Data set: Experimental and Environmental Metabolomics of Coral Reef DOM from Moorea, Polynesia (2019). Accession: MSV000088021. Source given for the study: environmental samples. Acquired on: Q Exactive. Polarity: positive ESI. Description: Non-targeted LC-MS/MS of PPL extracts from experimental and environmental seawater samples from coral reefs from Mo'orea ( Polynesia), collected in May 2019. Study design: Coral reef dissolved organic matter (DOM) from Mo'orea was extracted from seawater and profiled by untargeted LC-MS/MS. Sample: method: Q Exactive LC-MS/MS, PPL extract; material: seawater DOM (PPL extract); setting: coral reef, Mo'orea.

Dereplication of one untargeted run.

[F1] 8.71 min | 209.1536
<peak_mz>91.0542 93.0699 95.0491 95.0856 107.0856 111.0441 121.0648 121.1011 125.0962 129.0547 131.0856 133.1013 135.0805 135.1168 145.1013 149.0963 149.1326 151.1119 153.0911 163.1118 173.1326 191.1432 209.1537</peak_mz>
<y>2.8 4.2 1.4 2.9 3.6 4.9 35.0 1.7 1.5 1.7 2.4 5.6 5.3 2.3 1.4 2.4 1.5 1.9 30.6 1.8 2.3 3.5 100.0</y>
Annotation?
Composition C13H21O2+; not identified further. Confidence 1.00.
Peak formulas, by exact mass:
209.1537 C13H21O2+ precursor
191.1432 C13H19O+
173.1326 C13H17+
163.1118 C11H15O+
153.0911 C9H13O2+
151.1119 C10H15O+
149.1326 C11H17+
149.0963 C10H13O+
145.1013 C11H13+
135.1168 C10H15+
135.0805 C9H11O+
133.1013 C10H13+
131.0856 C10H11+
125.0962 C8H13O+
121.1011 C9H13+
121.0648 C8H9O+
111.0441 C6H7O2+
107.0856 C8H11+
95.0856 C7H11+
95.0491 C6H7O+
93.0699 C7H9+
91.0542 C7H7+

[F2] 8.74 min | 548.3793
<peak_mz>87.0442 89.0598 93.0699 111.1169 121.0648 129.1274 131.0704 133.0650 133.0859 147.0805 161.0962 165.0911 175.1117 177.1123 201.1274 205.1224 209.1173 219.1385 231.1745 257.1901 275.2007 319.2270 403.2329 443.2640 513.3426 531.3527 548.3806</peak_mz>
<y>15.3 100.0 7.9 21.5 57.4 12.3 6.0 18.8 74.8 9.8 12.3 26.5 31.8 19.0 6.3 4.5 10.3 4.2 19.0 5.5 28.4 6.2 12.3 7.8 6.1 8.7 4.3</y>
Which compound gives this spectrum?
Likely formula C28H50O9 ([M+NH4]+, ion C28H54NO9+). Confidence 1.00.
Peak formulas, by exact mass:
548.3806 C28H54NO9+ precursor
531.3527 C28H51O9+
513.3426 C28H49O8+
403.2329 C20H35O8+
275.2007 C18H27O2+
257.1901 C18H25O+
231.1745 C16H23O+
219.1385 C14H19O2+
209.1173 C12H17O3+
205.1224 C13H17O2+
201.1274 C14H17O+
177.1123 C8H17O4+
175.1117 C12H15O+
165.0911 C10H13O2+
161.0962 C11H13O+
147.0805 C10H11O+
133.0859 C6H13O3+
133.0650 C9H9O+
131.0704 C6H11O3+
129.1274 C8H17O+
121.0648 C8H9O+
111.1169 C8H15+
93.0699 C7H9+
89.0598 C4H9O2+
87.0442 C4H7O2+

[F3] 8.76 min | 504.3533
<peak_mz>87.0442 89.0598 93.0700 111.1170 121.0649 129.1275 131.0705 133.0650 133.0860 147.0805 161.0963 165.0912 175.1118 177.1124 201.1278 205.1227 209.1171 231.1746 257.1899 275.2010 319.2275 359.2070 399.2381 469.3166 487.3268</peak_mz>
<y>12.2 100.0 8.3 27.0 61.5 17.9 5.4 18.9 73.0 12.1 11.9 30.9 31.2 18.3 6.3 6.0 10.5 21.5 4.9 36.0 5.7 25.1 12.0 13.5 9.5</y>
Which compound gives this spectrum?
Likely formula C26H46O8 ([M+NH4]+, ion C26H50NO8+). Confidence 1.00.
Peak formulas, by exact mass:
487.3268 C26H47O8+
469.3166 C26H45O7+
359.2070 C18H31O7+
275.2010 C18H27O2+
257.1899 C18H25O+
231.1746 C16H23O+
209.1171 C12H17O3+
205.1227 C13H17O2+
201.1278 C14H17O+
177.1124 C8H17O4+
175.1118 C12H15O+
165.0912 C10H13O2+
161.0963 C11H13O+
147.0805 C10H11O+
133.0860 C6H13O3+
133.0650 C9H9O+
131.0705 C6H11O3+
129.1275 C8H17O+
121.0649 C8H9O+
111.1170 C8H15+
93.0700 C7H9+
89.0598 C4H9O2+
87.0442 C4H7O2+

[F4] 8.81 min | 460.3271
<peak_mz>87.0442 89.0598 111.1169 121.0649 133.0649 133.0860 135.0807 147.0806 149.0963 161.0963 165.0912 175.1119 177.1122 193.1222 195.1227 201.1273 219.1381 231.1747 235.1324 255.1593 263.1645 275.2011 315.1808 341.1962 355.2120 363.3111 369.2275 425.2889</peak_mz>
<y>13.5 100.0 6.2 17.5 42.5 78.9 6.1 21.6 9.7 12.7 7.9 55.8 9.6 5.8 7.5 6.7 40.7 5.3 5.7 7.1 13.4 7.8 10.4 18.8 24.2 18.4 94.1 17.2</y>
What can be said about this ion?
Likely formula C24H42O7 ([M+NH4]+, ion C24H46NO7+). Class: Benzene and substituted derivatives. Confidence 0.99.
Peak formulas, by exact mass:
425.2889 C24H41O6+
363.3111 C20H43O5+
315.1808 C16H27O6+
255.1593 C14H23O4+
235.1324 C14H19O3+
231.1747 C16H23O+
219.1381 C14H19O2+
201.1273 C14H17O+
195.1227 C8H19O5+
193.1222 C12H17O2+
175.1119 C12H15O+
165.0912 C10H13O2+
161.0963 C11H13O+
149.0963 C10H13O+
147.0806 C10H11O+
135.0807 C9H11O+
133.0649 C9H9O+
121.0649 C8H9O+
111.1169 C8H15+
87.0442 C4H7O2+

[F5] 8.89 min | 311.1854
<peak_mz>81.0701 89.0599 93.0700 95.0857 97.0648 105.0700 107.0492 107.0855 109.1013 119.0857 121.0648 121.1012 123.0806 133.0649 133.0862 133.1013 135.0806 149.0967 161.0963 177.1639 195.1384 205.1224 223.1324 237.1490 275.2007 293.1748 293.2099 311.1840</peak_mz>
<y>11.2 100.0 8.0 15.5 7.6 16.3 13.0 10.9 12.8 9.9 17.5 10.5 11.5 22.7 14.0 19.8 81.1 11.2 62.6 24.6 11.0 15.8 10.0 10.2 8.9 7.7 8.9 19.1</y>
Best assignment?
Ion formula probably C17H27O5+. Confidence 0.58.
Peak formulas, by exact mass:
311.1840 C17H27O5+ precursor
293.1748 C17H25O4+
237.1490 C14H21O3+
223.1324 C13H19O3+
205.1224 C13H17O2+
195.1384 C12H19O2+
177.1639 C13H21+
161.0963 C11H13O+
149.0967 C10H13O+
135.0806 C9H11O+
133.1013 C10H13+
133.0649 C9H9O+
123.0806 C8H11O+
121.1012 C9H13+
121.0648 C8H9O+
119.0857 C9H11+
109.1013 C8H13+
107.0855 C8H11+
107.0492 C7H7O+
105.0700 C8H9+
97.0648 C6H9O+
95.0857 C7H11+
93.0700 C7H9+
81.0701 C6H9+

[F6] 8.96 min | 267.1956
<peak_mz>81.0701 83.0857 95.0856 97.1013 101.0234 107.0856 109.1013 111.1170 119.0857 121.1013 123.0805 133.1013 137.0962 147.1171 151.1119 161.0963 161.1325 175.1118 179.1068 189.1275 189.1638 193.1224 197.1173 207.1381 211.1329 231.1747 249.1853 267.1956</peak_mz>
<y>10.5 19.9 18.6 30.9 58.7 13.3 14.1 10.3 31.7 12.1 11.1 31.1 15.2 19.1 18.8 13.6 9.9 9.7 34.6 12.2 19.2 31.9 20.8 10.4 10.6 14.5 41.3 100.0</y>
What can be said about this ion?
Composition C16H27O3+; not identified further. Confidence 1.00.
Peak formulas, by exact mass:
267.1956 C16H27O3+ precursor
249.1853 C16H25O2+
231.1747 C16H23O+
211.1329 C12H19O3+
207.1381 C13H19O2+
197.1173 C11H17O3+
193.1224 C12H17O2+
189.1638 C14H21+
189.1275 C13H17O+
179.1068 C11H15O2+
161.1325 C12H17+
151.1119 C10H15O+
147.1171 C11H15+
137.0962 C9H13O+
133.1013 C10H13+
123.0805 C8H11O+
121.1013 C9H13+
119.0857 C9H11+
111.1170 C8H15+
109.1013 C8H13+
107.0856 C8H11+
101.0234 C4H5O3+
97.1013 C7H13+
95.0856 C7H11+
83.0857 C6H11+
81.0701 C6H9+

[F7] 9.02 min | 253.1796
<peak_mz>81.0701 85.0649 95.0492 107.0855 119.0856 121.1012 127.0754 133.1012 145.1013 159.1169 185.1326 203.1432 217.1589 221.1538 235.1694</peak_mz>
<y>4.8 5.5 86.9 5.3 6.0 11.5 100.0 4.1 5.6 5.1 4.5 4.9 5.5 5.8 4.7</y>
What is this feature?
Likely formula C15H24O3 ([M+H]+, ion C15H25O3+). Confidence 0.90.
Peak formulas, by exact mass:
235.1694 C15H23O2+
221.1538 C14H21O2+
217.1589 C15H21O+
203.1432 C14H19O+
185.1326 C14H17+
159.1169 C12H15+
133.1012 C10H13+
127.0754 C7H11O2+
121.1012 C9H13+
119.0856 C9H11+
107.0855 C8H11+
95.0492 C6H7O+
85.0649 C5H9O+
81.0701 C6H9+

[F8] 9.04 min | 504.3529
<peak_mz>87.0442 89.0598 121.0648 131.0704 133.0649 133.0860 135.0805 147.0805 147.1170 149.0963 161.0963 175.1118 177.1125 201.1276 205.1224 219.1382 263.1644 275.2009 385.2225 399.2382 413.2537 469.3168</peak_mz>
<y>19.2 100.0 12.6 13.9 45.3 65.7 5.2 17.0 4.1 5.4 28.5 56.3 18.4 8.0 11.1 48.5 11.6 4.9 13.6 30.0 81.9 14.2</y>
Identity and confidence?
Likely formula C26H46O8 ([M+NH4]+, ion C26H50NO8+). Confidence 0.98.
Peak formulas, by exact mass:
469.3168 C26H45O7+
275.2009 C18H27O2+
263.1644 C16H23O3+
219.1382 C14H19O2+
205.1224 C13H17O2+
201.1276 C14H17O+
177.1125 C8H17O4+
175.1118 C12H15O+
161.0963 C11H13O+
149.0963 C10H13O+
147.1170 C11H15+
147.0805 C10H11O+
135.0805 C9H11O+
133.0860 C6H13O3+
133.0649 C9H9O+
131.0704 C6H11O3+
121.0648 C8H9O+
89.0598 C4H9O2+
87.0442 C4H7O2+
